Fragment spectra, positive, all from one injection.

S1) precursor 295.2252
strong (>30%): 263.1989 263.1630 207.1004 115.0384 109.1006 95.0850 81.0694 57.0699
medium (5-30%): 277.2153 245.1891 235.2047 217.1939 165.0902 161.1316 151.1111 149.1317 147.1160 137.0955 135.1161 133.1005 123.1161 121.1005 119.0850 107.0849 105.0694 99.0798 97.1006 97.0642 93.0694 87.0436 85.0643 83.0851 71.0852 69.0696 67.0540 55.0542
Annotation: Ion formula C18H31O3+; adduct and structure open. Confidence 1.00. RT 10.5 min.
Peaks:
277.2153 = C18H29O2+ (H2O lost)
263.1989 = C17H27O2+ (CH4O lost)
245.1891 = C17H25O+ (CH6O2 lost)
235.2047 = C16H27O+ (C2H4O2 lost)
217.1939 = C16H25+ (C2H6O3 lost)
165.0902 = C10H13O2+ (C8H18O lost)
161.1316 = C12H17+ (C6H14O3 lost)
151.1111 = C10H15O+ (C8H16O2 lost)
149.1317 = C11H17+ (C7H14O3 lost)
147.1160 = C11H15+ (C7H16O3 lost)
137.0955 = C9H13O+ (C9H18O2 lost)
135.1161 = C10H15+ (C8H16O3 lost)
133.1005 = C10H13+ (C8H18O3 lost)
123.1161 = C9H15+ (C9H16O3 lost)
121.1005 = C9H13+ (C9H18O3 lost)
119.0850 = C9H11+ (C9H20O3 lost)
115.0384 = C5H7O3+ (C13H24 lost)
109.1006 = C8H13+ (C10H18O3 lost)
107.0849 = C8H11+ (C10H20O3 lost)
105.0694 = C8H9+ (C10H22O3 lost)
99.0798 = C6H11O+ (C12H20O2 lost)
97.1006 = C7H13+ (C11H18O3 lost)
97.0642 = C6H9O+ (C12H22O2 lost)
95.0850 = C7H11+
93.0694 = C7H9+
87.0436 = C4H7O2+
85.0643 = C5H9O+
83.0851 = C6H11+
81.0694 = C6H9+
71.0852 = C5H11+
69.0696 = C5H9+
67.0540 = C5H7+
57.0699 = C4H9+
55.0542 = C4H7+

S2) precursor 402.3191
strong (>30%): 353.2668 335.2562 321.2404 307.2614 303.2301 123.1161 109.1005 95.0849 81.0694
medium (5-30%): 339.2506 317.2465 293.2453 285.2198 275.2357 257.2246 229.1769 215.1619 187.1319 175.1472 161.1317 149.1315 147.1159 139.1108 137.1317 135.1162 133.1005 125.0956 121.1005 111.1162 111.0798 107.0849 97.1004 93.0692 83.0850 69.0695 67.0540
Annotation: Ion formula C22H44NO5+; adduct and structure open. Confidence 1.00. RT 10.7 min.
Peaks:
353.2668 = C21H37O4+ (CH7NO lost)
339.2506 = C20H35O4+ (C2H9NO lost)
335.2562 = C21H35O3+ (CH9NO2 lost)
321.2404 = C20H33O3+ (C2H11NO2 lost)
317.2465 = C21H33O2+ (CH11NO3 lost)
307.2614 = C20H35O2+ (C2H9NO3 lost)
303.2301 = C20H31O2+ (C2H13NO3 lost)
293.2453 = C19H33O2+ (C3H11NO3 lost)
285.2198 = C20H29O+ (C2H15NO4 lost)
275.2357 = C19H31O+ (C3H13NO4 lost)
257.2246 = C19H29+ (C3H15NO5 lost)
187.1319 = C10H19O3+
175.1472 = C13H19+
161.1317 = C12H17+
149.1315 = C11H17+
147.1159 = C11H15+
139.1108 = C9H15O+
137.1317 = C10H17+
135.1162 = C10H15+
133.1005 = C10H13+
125.0956 = C8H13O+
123.1161 = C9H15+
121.1005 = C9H13+
111.1162 = C8H15+
111.0798 = C7H11O+
109.1005 = C8H13+
107.0849 = C8H11+
97.1004 = C7H13+
95.0849 = C7H11+
93.0692 = C7H9+
83.0850 = C6H11+
81.0694 = C6H9+
69.0695 = C5H9+
67.0540 = C5H7+

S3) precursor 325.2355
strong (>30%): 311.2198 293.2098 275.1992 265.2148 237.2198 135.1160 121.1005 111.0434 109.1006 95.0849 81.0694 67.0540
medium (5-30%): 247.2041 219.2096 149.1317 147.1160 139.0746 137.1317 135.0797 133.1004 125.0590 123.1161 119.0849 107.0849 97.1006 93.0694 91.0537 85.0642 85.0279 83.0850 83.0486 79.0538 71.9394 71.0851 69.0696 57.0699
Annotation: Ion formula C19H33O4+; adduct and structure open. Confidence 1.00. RT 10.6 min.
Peaks:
311.2198 = C18H31O4+ (CH2 lost)
293.2098 = C18H29O3+ (CH4O lost)
275.1992 = C18H27O2+ (CH6O2 lost)
265.2148 = C17H29O2+ (C2H4O2 lost)
247.2041 = C17H27O+ (C2H6O3 lost)
237.2198 = C16H29O+ (C3H4O3 lost)
219.2096 = C16H27+ (C3H6O4 lost)
149.1317 = C11H17+ (C8H16O4 lost)
147.1160 = C11H15+ (C8H18O4 lost)
139.0746 = C8H11O2+ (C11H22O2 lost)
137.1317 = C10H17+ (C9H16O4 lost)
135.1160 = C10H15+ (C9H18O4 lost)
135.0797 = C9H11O+ (C10H22O3 lost)
133.1004 = C10H13+ (C9H20O4 lost)
125.0590 = C7H9O2+
123.1161 = C9H15+
121.1005 = C9H13+
119.0849 = C9H11+
111.0434 = C6H7O2+
109.1006 = C8H13+
107.0849 = C8H11+
97.1006 = C7H13+
95.0849 = C7H11+
93.0694 = C7H9+
91.0537 = C7H7+
85.0642 = C5H9O+
85.0279 = C4H5O2+
83.0850 = C6H11+
83.0486 = C5H7O+
81.0694 = C6H9+
79.0538 = C6H7+
71.0851 = C5H11+
69.0696 = C5H9+
67.0540 = C5H7+
57.0699 = C4H9+

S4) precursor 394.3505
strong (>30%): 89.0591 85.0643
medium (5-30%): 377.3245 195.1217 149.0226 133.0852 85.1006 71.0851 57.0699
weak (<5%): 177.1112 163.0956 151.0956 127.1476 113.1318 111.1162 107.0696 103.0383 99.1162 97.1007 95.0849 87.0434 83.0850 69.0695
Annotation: Likely formula C21H44O5 ([M+NH4]+, ion C21H48NO5+). Confidence 0.93. RT 10.7 min.
Ranked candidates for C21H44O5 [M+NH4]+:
2-[2-[2-(2-tridecoxyethoxy)ethoxy]ethoxy]ethanol, CCCCCCCCCCCCCOCCOCCOCCOCCO, p=0.30
2-[2-[2-[2-(11-methyldodecoxy)ethoxy]ethoxy]ethoxy]ethanol, CC(C)CCCCCCCCCCOCCOCCOCCOCCO, p=0.05
none of these, p=0.65
Peaks:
377.3245 = C21H45O5+ (NH3 lost)
195.1217 = C8H19O5+ (C13H29N lost)
85.1006 = C6H13+
85.0643 = C5H9O+
71.0851 = C5H11+
57.0699 = C4H9+

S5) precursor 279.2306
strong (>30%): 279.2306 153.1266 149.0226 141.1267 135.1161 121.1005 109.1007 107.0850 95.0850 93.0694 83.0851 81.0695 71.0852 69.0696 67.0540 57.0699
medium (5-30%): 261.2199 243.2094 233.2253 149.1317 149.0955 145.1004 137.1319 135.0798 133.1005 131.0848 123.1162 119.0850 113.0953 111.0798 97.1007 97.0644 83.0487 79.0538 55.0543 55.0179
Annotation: Ion formula C18H31O2+; adduct and structure open. Possibly formed in the source. Confidence 1.00. RT 11.0 min.
Peaks:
279.2306 = precursor
261.2199 = C18H29O+ (H2O lost)
243.2094 = C18H27+ (2 H2O lost)
233.2253 = C17H29+ (CH2O2 lost)
153.1266 = C10H17O+ (C8H14O lost)
149.1317 = C11H17+ (C7H14O2 lost)
149.0955 = C10H13O+ (C8H18O lost)
145.1004 = C11H13+ (C7H18O2 lost)
141.1267 = C9H17O+ (C9H14O lost)
137.1319 = C10H17+ (C8H14O2 lost)
135.1161 = C10H15+ (C8H16O2 lost)
135.0798 = C9H11O+ (C9H20O lost)
133.1005 = C10H13+ (C8H18O2 lost)
131.0848 = C10H11+ (C8H20O2 lost)
123.1162 = C9H15+ (C9H16O2 lost)
121.1005 = C9H13+ (C9H18O2 lost)
119.0850 = C9H11+ (C9H20O2 lost)
113.0953 = C7H13O+ (C11H18O lost)
111.0798 = C7H11O+ (C11H20O lost)
109.1007 = C8H13+ (C10H18O2 lost)
107.0850 = C8H11+ (C10H20O2 lost)
97.1007 = C7H13+ (C11H18O2 lost)
97.0644 = C6H9O+ (C12H22O lost)
95.0850 = C7H11+ (C11H20O2 lost)
93.0694 = C7H9+ (C11H22O2 lost)
83.0851 = C6H11+ (C12H20O2 lost)
83.0487 = C5H7O+ (C13H24O lost)
81.0695 = C6H9+ (C12H22O2 lost)
79.0538 = C6H7+
71.0852 = C5H11+
69.0696 = C5H9+
67.0540 = C5H7+
57.0699 = C4H9+
55.0543 = C4H7+
55.0179 = C3H3O+

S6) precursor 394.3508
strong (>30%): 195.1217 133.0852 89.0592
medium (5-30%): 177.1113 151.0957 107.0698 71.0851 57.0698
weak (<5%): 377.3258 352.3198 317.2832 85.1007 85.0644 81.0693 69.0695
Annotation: Likely formula C21H44O5 ([M+NH4]+, ion C21H48NO5+). Class: Organooxygen compounds. Confidence 0.98. RT 11.1 min.
Ranked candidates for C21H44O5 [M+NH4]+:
2-[2-[2-(2-tridecoxyethoxy)ethoxy]ethoxy]ethanol, CCCCCCCCCCCCCOCCOCCOCCOCCO, p=0.13
2-[2-[2-(2-tridecan-7-yloxyethoxy)ethoxy]ethoxy]ethanol, CCCCCCC(CCCCCC)OCCOCCOCCOCCO, p=0.06
CCCCCCCCCCCC(C)OCCOCCOCCOCCO (in silico), p=0.04
none of these, p=0.77
Peaks:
195.1217 = C8H19O5+ (C13H29N lost)
151.0957 = C6H15O4+
107.0698 = C4H11O3+
85.1007 = C6H13+
85.0644 = C5H9O+
71.0851 = C5H11+
57.0698 = C4H9+

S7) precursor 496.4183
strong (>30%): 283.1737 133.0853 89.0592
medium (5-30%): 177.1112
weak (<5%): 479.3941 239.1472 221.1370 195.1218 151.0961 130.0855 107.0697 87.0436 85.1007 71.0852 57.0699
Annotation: Likely formula C26H54O7 ([M+NH4]+, ion C26H58NO7+). Confidence 0.92. RT 11.1 min.
Ranked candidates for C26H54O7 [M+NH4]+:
3,6,9,12,15,18-Hexaoxadotriacontan-1-ol, CCCCCCCCCCCCCCOCCOCCOCCOCCOCCOCCO, p=0.30
CCCCCCCCCCCCC(C)OCCOCCOCCOCCOCCOCCO (in silico), p=0.07
none of these, p=0.63
Peaks:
283.1737 = C12H27O7+

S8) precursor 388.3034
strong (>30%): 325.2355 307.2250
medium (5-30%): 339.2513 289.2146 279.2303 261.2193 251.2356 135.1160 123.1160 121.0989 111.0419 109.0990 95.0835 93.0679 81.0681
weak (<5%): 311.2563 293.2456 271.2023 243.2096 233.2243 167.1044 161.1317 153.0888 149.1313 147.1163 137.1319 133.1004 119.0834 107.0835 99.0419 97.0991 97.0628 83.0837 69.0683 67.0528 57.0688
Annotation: Likely formula C21H38O5 ([M+NH4]+, ion C21H42NO5+). Confidence 0.99. RT 10.8 min.
Peaks:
339.2513 = C20H35O4+ (CH7NO lost)
325.2355 = C19H33O4+ (C2H9NO lost)
307.2250 = C19H31O3+ (C2H11NO2 lost)
289.2146 = C19H29O2+ (C2H13NO3 lost)
279.2303 = C18H31O2+ (C3H11NO3 lost)
261.2193 = C18H29O+ (C3H13NO4 lost)
251.2356 = C17H31O+ (C4H11NO4 lost)
149.1313 = C11H17+
135.1160 = C10H15+
123.1160 = C9H15+

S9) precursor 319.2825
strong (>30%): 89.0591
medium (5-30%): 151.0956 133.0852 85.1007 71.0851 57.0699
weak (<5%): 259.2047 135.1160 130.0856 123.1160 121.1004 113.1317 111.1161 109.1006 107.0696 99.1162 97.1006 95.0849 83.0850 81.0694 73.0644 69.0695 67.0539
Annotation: Putatively Triethylene Glycol Monododecyl Ether (C18H38O4, [M+H]+): CCCCCCCCCCCCOCCOCCOCCO The spectrum does not place double bonds or branches. RT 10.7 min.
Peaks:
151.0956 = C6H15O4+ (C12H24 lost)
107.0696 = C4H11O3+
99.1162 = C7H15+
97.1006 = C7H13+
85.1007 = C6H13+
73.0644 = C4H9O+
71.0851 = C5H11+
57.0699 = C4H9+

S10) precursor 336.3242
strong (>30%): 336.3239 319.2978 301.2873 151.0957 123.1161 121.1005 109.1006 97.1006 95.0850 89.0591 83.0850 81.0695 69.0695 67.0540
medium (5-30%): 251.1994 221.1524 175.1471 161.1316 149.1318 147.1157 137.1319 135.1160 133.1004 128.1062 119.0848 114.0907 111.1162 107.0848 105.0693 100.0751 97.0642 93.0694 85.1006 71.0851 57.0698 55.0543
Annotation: Likely formula C22H41NO ([M+H]+, ion C22H42NO+). Confidence 0.93. RT 10.6 min.
Peaks:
336.3239 = precursor
319.2978 = C22H39O+ (NH3 lost)
301.2873 = C22H37+ (H2O + NH3 lost)
175.1471 = C13H19+ (C9H23NO lost)
161.1316 = C12H17+ (C10H25NO lost)
149.1318 = C11H17+ (C11H25NO lost)
147.1157 = C11H15+ (C11H27NO lost)
137.1319 = C10H17+ (C12H25NO lost)
135.1160 = C10H15+
133.1004 = C10H13+
128.1062 = C7H14NO+
123.1161 = C9H15+
121.1005 = C9H13+
119.0848 = C9H11+
114.0907 = C6H12NO+
111.1162 = C8H15+
109.1006 = C8H13+
107.0848 = C8H11+
105.0693 = C8H9+
100.0751 = C5H10NO+
97.1006 = C7H13+
97.0642 = C6H9O+
95.0850 = C7H11+
93.0694 = C7H9+
85.1006 = C6H13+
83.0850 = C6H11+
81.0695 = C6H9+
71.0851 = C5H11+
69.0695 = C5H9+
67.0540 = C5H7+
57.0698 = C4H9+
55.0543 = C4H7+

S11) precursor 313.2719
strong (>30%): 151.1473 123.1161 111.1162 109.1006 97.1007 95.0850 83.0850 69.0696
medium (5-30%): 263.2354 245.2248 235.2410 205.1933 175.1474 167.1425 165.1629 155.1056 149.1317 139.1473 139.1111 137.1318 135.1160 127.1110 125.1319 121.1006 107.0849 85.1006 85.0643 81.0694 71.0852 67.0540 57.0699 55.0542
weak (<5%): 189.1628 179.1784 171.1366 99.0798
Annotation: Ion formula C19H37O3+; adduct and structure open. Confidence 1.00. RT 10.8 min.
Peaks:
263.2354 = C18H31O+ (CH6O2 lost)
245.2248 = C18H29+ (CH8O3 lost)
235.2410 = C17H31+ (C2H6O3 lost)
179.1784 = C13H23+ (C6H14O3 lost)
171.1366 = C10H19O2+ (C9H18O lost)
167.1425 = C11H19O+ (C8H18O2 lost)
165.1629 = C12H21+ (C7H16O3 lost)
155.1056 = C9H15O2+ (C10H22O lost)
151.1473 = C11H19+ (C8H18O3 lost)
149.1317 = C11H17+ (C8H20O3 lost)
139.1473 = C10H19+ (C9H18O3 lost)
139.1111 = C9H15O+ (C10H22O2 lost)
137.1318 = C10H17+ (C9H20O3 lost)
135.1160 = C10H15+ (C9H22O3 lost)
127.1110 = C8H15O+ (C11H22O2 lost)
125.1319 = C9H17+ (C10H20O3 lost)
123.1161 = C9H15+ (C10H22O3 lost)
121.1006 = C9H13+ (C10H24O3 lost)
111.1162 = C8H15+
109.1006 = C8H13+
107.0849 = C8H11+
99.0798 = C6H11O+
97.1007 = C7H13+
95.0850 = C7H11+
85.1006 = C6H13+
85.0643 = C5H9O+
83.0850 = C6H11+
81.0694 = C6H9+
71.0852 = C5H11+
69.0696 = C5H9+
67.0540 = C5H7+
57.0699 = C4H9+
55.0542 = C4H7+

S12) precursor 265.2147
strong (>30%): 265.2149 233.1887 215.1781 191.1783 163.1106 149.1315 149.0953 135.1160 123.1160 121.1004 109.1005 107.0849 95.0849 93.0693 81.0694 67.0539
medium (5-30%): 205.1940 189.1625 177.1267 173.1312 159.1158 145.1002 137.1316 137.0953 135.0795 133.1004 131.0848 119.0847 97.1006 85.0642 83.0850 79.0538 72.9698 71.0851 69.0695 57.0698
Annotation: Ion formula C17H29O2+; adduct and structure open. Confidence 1.00. RT 10.7 min.
Peaks:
265.2149 = precursor
233.1887 = C16H25O+ (CH4O lost)
215.1781 = C16H23+ (CH6O2 lost)
205.1940 = C15H25+ (C2H4O2 lost)
191.1783 = C14H23+ (C3H6O2 lost)
189.1625 = C14H21+ (C3H8O2 lost)
177.1267 = C12H17O+ (C5H12O lost)
163.1106 = C11H15O+ (C6H14O lost)
149.1315 = C11H17+ (C6H12O2 lost)
149.0953 = C10H13O+ (C7H16O lost)
145.1002 = C11H13+ (C6H16O2 lost)
137.1316 = C10H17+ (C7H12O2 lost)
137.0953 = C9H13O+ (C8H16O lost)
135.1160 = C10H15+ (C7H14O2 lost)
135.0795 = C9H11O+ (C8H18O lost)
133.1004 = C10H13+ (C7H16O2 lost)
131.0848 = C10H11+ (C7H18O2 lost)
123.1160 = C9H15+ (C8H14O2 lost)
121.1004 = C9H13+ (C8H16O2 lost)
119.0847 = C9H11+ (C8H18O2 lost)
109.1005 = C8H13+ (C9H16O2 lost)
107.0849 = C8H11+ (C9H18O2 lost)
97.1006 = C7H13+ (C10H16O2 lost)
95.0849 = C7H11+ (C10H18O2 lost)
93.0693 = C7H9+ (C10H20O2 lost)
85.0642 = C5H9O+ (C12H20O lost)
83.0850 = C6H11+ (C11H18O2 lost)
81.0694 = C6H9+ (C11H20O2 lost)
79.0538 = C6H7+ (C11H22O2 lost)
71.0851 = C5H11+ (C12H18O2 lost)
69.0695 = C5H9+ (C12H20O2 lost)
67.0539 = C5H7+ (C12H22O2 lost)
57.0698 = C4H9+

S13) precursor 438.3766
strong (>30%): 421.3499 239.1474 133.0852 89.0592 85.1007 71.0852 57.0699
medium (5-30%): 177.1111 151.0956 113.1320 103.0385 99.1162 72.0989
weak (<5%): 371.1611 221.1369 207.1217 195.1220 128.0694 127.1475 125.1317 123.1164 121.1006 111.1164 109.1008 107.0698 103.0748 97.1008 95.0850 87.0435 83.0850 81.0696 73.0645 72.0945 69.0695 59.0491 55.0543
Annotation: Likely formula C23H48O6 ([M+NH4]+, ion C23H52NO6+). Class: Organooxygen compounds. Confidence 0.99. RT 10.6 min.
Ranked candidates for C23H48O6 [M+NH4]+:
2-[2-[2-[2-(2-tridecoxyethoxy)ethoxy]ethoxy]ethoxy]ethanol, CCCCCCCCCCCCCOCCOCCOCCOCCOCCO, p=0.30
none of these, p=0.70
Peaks:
421.3499 = C23H49O6+ (NH3 lost)
239.1474 = C10H23O6+ (C13H29N lost)
195.1220 = C8H19O5+
151.0956 = C6H15O4+
113.1320 = C8H17+
103.0385 = C4H7O3+
99.1162 = C7H15+
87.0435 = C4H7O2+
85.1007 = C6H13+
71.0852 = C5H11+
69.0695 = C5H9+
57.0699 = C4H9+

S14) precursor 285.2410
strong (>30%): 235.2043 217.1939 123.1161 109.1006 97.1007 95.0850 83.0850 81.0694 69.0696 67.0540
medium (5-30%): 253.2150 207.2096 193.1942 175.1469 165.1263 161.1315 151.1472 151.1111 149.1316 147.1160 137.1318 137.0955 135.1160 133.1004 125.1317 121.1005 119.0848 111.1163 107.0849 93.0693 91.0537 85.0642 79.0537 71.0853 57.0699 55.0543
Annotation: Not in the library, but it fragments like Methyl 12-hydroxyoctadecanoate (CCCCCCC(O)CCCCCCCCCCC(=O)OC) offset by -30.0470 = -C2H6. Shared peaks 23, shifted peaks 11. Ion C17H33O3+, neutral C17H32O3. Treat the relationship as a lead only. RT 10.9 min.
Peaks:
235.2043 = C16H27O+ (CH6O2 lost)
217.1939 = C16H25+ (CH8O3 lost)
151.1472 = C11H19+ (C6H14O3 lost)
151.1111 = C10H15O+ (C7H18O2 lost)
149.1316 = C11H17+ (C6H16O3 lost)
147.1160 = C11H15+ (C6H18O3 lost)
137.1318 = C10H17+ (C7H16O3 lost)
137.0955 = C9H13O+ (C8H20O2 lost)
135.1160 = C10H15+ (C7H18O3 lost)
133.1004 = C10H13+ (C7H20O3 lost)
125.1317 = C9H17+ (C8H16O3 lost)
123.1161 = C9H15+ (C8H18O3 lost)
121.1005 = C9H13+ (C8H20O3 lost)
119.0848 = C9H11+ (C8H22O3 lost)
111.1163 = C8H15+ (C9H18O3 lost)
109.1006 = C8H13+ (C9H20O3 lost)
107.0849 = C8H11+ (C9H22O3 lost)
97.1007 = C7H13+ (C10H20O3 lost)
95.0850 = C7H11+ (C10H22O3 lost)
93.0693 = C7H9+ (C10H24O3 lost)
91.0537 = C7H7+ (C10H26O3 lost)
85.0642 = C5H9O+
83.0850 = C6H11+
81.0694 = C6H9+
79.0537 = C6H7+
71.0853 = C5H11+
69.0696 = C5H9+
67.0540 = C5H7+
57.0699 = C4H9+
55.0543 = C4H7+

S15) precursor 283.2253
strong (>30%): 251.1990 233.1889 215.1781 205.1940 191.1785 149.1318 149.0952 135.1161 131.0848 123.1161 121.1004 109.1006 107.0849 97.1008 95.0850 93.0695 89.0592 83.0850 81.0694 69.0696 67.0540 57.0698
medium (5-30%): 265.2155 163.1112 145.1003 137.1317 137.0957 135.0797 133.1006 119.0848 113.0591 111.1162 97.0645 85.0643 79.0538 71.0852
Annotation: Ion formula C17H31O3+; adduct and structure open. Confidence 0.99. RT 10.8 min.
Peaks:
265.2155 = C17H29O2+ (H2O lost)
251.1990 = C16H27O2+ (CH4O lost)
233.1889 = C16H25O+ (CH6O2 lost)
215.1781 = C16H23+ (CH8O3 lost)
205.1940 = C15H25+ (C2H6O3 lost)
191.1785 = C14H23+ (C3H8O3 lost)
149.1318 = C11H17+ (C6H14O3 lost)
149.0952 = C10H13O+ (C7H18O2 lost)
145.1003 = C11H13+ (C6H18O3 lost)
137.1317 = C10H17+ (C7H14O3 lost)
137.0957 = C9H13O+ (C8H18O2 lost)
135.1161 = C10H15+ (C7H16O3 lost)
135.0797 = C9H11O+ (C8H20O2 lost)
133.1006 = C10H13+ (C7H18O3 lost)
131.0848 = C10H11+ (C7H20O3 lost)
123.1161 = C9H15+ (C8H16O3 lost)
121.1004 = C9H13+ (C8H18O3 lost)
119.0848 = C9H11+ (C8H20O3 lost)
113.0591 = C6H9O2+ (C11H22O lost)
111.1162 = C8H15+ (C9H16O3 lost)
109.1006 = C8H13+ (C9H18O3 lost)
107.0849 = C8H11+ (C9H20O3 lost)
97.1008 = C7H13+ (C10H18O3 lost)
97.0645 = C6H9O+ (C11H22O2 lost)
95.0850 = C7H11+ (C10H20O3 lost)
93.0695 = C7H9+ (C10H22O3 lost)
85.0643 = C5H9O+ (C12H22O2 lost)
83.0850 = C6H11+
81.0694 = C6H9+
79.0538 = C6H7+
71.0852 = C5H11+
69.0696 = C5H9+
67.0540 = C5H7+
57.0698 = C4H9+

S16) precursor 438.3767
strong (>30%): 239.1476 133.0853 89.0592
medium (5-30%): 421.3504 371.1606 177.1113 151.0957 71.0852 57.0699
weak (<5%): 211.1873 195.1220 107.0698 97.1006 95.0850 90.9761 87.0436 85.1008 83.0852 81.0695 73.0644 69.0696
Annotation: Likely formula C23H48O6 ([M+NH4]+, ion C23H52NO6+). Confidence 0.95. RT 11.2 min.
Ranked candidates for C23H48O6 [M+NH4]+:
2-[2-[2-[2-(2-tridecoxyethoxy)ethoxy]ethoxy]ethoxy]ethanol, CCCCCCCCCCCCCOCCOCCOCCOCCOCCO, p=0.22
CCCCCCCCCCCC(C)OCCOCCOCCOCCOCCO (in silico), p=0.05
none of these, p=0.73
Peaks:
421.3504 = C23H49O6+ (NH3 lost)
239.1476 = C10H23O6+ (C13H29N lost)
195.1220 = C8H19O5+
151.0957 = C6H15O4+
85.1008 = C6H13+
71.0852 = C5H11+
57.0699 = C4H9+

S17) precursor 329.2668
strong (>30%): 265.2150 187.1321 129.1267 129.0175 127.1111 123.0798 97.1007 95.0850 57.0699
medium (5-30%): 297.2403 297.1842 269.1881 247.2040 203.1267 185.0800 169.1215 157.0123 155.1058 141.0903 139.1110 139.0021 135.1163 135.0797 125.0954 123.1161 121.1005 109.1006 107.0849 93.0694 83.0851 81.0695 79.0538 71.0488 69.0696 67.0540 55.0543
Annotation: Likely formula C19H36O4 ([M+H]+, ion C19H37O4+). Confidence 0.88. RT 10.6 min.
Peaks:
297.2403 = C18H33O3+ (CH4O lost)
265.2150 = C17H29O2+ (C2H8O2 lost)
247.2040 = C17H27O+ (C2H10O3 lost)
203.1267 = C10H19O4+ (C9H18 lost)
187.1321 = C10H19O3+ (C9H18O lost)
169.1215 = C10H17O2+ (C9H20O2 lost)
155.1058 = C9H15O2+ (C10H22O2 lost)
141.0903 = C8H13O2+ (C11H24O2 lost)
139.1110 = C9H15O+ (C10H22O3 lost)
135.1163 = C10H15+ (C9H22O4 lost)
135.0797 = C9H11O+ (C10H26O3 lost)
129.1267 = C8H17O+
127.1111 = C8H15O+
125.0954 = C8H13O+
123.1161 = C9H15+
123.0798 = C8H11O+
121.1005 = C9H13+
109.1006 = C8H13+
107.0849 = C8H11+
97.1007 = C7H13+
95.0850 = C7H11+
93.0694 = C7H9+
83.0851 = C6H11+
81.0695 = C6H9+
79.0538 = C6H7+
71.0488 = C4H7O+
69.0696 = C5H9+
67.0540 = C5H7+
57.0699 = C4H9+
55.0543 = C4H7+

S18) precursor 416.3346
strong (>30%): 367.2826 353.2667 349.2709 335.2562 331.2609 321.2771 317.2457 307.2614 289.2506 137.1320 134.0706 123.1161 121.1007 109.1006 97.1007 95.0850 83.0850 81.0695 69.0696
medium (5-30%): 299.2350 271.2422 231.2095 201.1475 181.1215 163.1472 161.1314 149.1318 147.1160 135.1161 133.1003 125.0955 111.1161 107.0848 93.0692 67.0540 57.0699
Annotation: Likely formula C23H42O5 ([M+NH4]+, ion C23H46NO5+). Confidence 0.97. RT 10.9 min.
Peaks:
367.2826 = C22H39O4+ (CH7NO lost)
353.2667 = C21H37O4+ (C2H9NO lost)
349.2709 = C22H37O3+ (CH9NO2 lost)
335.2562 = C21H35O3+ (C2H11NO2 lost)
331.2609 = C22H35O2+ (CH11NO3 lost)
321.2771 = C21H37O2+ (C2H9NO3 lost)
317.2457 = C21H33O2+ (C2H13NO3 lost)
307.2614 = C20H35O2+ (C3H11NO3 lost)
299.2350 = C21H31O+ (C2H15NO4 lost)
289.2506 = C20H33O+ (C3H13NO4 lost)
201.1475 = C11H21O3+
181.1215 = C11H17O2+
163.1472 = C12H19+
161.1314 = C12H17+
149.1318 = C11H17+
147.1160 = C11H15+
137.1320 = C10H17+
135.1161 = C10H15+
133.1003 = C10H13+
125.0955 = C8H13O+
123.1161 = C9H15+
121.1007 = C9H13+
111.1161 = C8H15+
109.1006 = C8H13+
107.0848 = C8H11+
97.1007 = C7H13+
95.0850 = C7H11+
93.0692 = C7H9+
83.0850 = C6H11+
81.0695 = C6H9+
69.0696 = C5H9+
67.0540 = C5H7+
57.0699 = C4H9+

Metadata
Source given for the study: environmental samples
This injection: method: laboratory 30; extract: PPL solid-phase extraction; material: algae extract 15% in marine DOM
Project: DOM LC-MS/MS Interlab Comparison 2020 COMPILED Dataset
Keywords: Dissolved Organic Matter, interlab comparison
MassIVE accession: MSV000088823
